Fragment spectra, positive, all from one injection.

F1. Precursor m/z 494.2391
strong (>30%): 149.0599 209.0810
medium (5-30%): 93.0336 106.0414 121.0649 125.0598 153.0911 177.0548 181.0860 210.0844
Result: C25H36NO9+; most likely C25H32O9 as [M+NH4]+. No structure assigned. Retention 169 s.
Assigned peaks: 93.0336: C6H5O+ | 121.0649: C8H9O+ | 125.0598: C7H9O2+ | 149.0599: C9H9O2+ | 153.0911: C9H13O2+ | 177.0548: C10H9O3+ | 181.0860: C10H13O3+ | 209.0810: C11H13O4+
Structure candidates for C25H32O9 [M+NH4]+, most likely first: COc1cc(C(OC(C)=O)C(C)Oc2c(OC)cc(C=CCO)cc2OC)cc(OC)c1OC (12%) | none of these (88%)

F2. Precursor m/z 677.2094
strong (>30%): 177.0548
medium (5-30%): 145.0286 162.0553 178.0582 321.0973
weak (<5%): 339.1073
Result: helonioside A, COc1cc(C=CC(=O)OCC2OC(CO)(OC3OC(CO)C(O)C(O)C3O)C(OC(=O)C=Cc3ccc(O)c(OC)c3)C2O)ccc1O or a close isomer (C32H38O17, [M+H-H2O]+). Likely class: Cinnamic acids and derivatives. Retention 169 s.
Assigned peaks: 145.0286: C9H5O2+ | 177.0548: C10H9O3+ | 321.0973: C16H17O7+ | 339.1073: C16H19O8+

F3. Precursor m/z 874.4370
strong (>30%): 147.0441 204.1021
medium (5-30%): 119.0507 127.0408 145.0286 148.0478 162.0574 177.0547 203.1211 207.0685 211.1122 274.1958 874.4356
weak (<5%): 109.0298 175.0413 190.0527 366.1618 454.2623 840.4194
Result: Not annotated. Retention 170 s.

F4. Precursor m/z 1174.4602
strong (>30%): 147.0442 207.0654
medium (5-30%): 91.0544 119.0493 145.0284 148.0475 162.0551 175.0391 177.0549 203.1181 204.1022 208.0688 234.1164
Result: Not annotated. Retention 173 s.

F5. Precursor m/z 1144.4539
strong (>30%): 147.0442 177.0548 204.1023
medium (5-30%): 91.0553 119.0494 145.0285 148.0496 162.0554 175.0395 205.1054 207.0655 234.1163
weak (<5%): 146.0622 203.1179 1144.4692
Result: Unassigned. Retention 173 s.

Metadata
Species: Zea mays
Acquired on: Q-Exactive
Preparation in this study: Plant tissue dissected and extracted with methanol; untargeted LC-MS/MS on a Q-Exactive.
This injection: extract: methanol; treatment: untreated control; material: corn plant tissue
Title: Corn-Bacillus Interaction V
